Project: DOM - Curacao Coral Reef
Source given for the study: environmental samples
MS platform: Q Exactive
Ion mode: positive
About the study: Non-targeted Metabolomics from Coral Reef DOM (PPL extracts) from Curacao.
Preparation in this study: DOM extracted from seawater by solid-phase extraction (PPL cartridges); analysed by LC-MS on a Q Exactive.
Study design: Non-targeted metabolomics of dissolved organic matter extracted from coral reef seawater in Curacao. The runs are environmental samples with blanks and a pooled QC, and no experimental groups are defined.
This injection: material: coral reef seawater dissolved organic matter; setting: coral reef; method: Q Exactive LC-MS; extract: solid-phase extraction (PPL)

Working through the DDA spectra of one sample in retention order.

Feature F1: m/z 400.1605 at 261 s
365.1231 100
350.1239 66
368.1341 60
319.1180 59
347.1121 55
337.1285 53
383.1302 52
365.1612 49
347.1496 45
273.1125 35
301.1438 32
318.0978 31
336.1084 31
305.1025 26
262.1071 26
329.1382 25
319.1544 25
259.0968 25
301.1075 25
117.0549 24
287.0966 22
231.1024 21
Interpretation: Tentative composition C18H26NO9+. Confidence 0.81.

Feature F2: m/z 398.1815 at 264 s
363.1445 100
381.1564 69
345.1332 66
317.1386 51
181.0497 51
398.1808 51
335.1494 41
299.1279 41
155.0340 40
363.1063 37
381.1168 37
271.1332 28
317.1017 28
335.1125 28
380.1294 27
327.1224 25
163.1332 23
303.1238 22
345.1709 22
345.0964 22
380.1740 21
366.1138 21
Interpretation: Likely formula C19H24O8 ([M+NH4]+, ion C19H28NO8+). Confidence 0.93.

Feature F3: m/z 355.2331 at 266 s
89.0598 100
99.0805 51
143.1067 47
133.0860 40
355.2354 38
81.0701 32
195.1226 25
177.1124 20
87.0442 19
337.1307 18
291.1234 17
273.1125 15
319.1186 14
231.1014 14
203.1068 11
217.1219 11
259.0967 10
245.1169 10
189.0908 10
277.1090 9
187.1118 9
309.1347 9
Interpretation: Likely formula C16H34O8 ([M+H]+, ion C16H35O8+). Confidence 0.95.

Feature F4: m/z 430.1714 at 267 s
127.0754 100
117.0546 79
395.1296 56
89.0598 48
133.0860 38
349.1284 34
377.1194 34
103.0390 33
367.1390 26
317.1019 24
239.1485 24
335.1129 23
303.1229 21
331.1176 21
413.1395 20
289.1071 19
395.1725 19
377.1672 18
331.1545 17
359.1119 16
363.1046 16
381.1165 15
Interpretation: Peaks explained: 127.0754 C7H11O2+, 117.0546 C5H9O3+, 89.0598 C4H9O2+. Likely formula C19H24O10 ([M+NH4]+, ion C19H28NO10+). Confidence 0.94.

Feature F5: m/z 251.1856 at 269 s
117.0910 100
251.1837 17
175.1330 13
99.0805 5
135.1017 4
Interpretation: Likely formula C12H26O5 ([M+H]+, ion C12H27O5+). Likely class: Organooxygen compounds. Confidence 0.98.
Chance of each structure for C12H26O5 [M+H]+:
CC(O)COCC(C)OC(C)COCC(C)O (0.29)
Tetrapropylene glycol, CC(O)COC(C)COC(C)COC(C)CO (0.18)
CC(O)COC(C)COCC(C)OCC(C)O (0.17)
1-[2-[2-(2-hydroxypropoxy)propoxy]propoxy]propan-2-ol, CC(O)COCC(C)OCC(C)OCC(C)O (0.09)
3-[3-[3-(3-hydroxypropoxy)propoxy]propoxy]propan-1-ol, OCCCOCCCOCCCOCCCO (0.09)
something else (0.18)

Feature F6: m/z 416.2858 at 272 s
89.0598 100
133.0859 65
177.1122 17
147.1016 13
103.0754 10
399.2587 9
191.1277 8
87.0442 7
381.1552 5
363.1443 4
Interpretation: Likely formula C18H38O9 ([M+NH4]+, ion C18H42NO9+). Likely class: Organooxygen compounds. Confidence 0.99.

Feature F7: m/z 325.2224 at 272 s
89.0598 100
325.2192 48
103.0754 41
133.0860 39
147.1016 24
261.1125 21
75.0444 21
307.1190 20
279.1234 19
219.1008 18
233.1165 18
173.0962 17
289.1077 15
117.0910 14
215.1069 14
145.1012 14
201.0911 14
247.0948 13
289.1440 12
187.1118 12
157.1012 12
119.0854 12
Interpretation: Assigned ions: 133.0860 C6H13O3+, 103.0754 C5H11O2+, 89.0598 C4H9O2+. Likely formula C15H32O7 ([M+H]+, ion C15H33O7+). Confidence 0.95.

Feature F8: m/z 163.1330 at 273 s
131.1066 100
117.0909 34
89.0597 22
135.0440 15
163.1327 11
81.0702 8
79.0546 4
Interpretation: Assigned ions: 131.1066 C7H15O2+, 117.0909 C6H13O2+, 89.0597 C4H9O2+, 81.0702 C6H9+. Likely formula C8H18O3 ([M+H]+, ion C8H19O3+). Confidence 0.98.
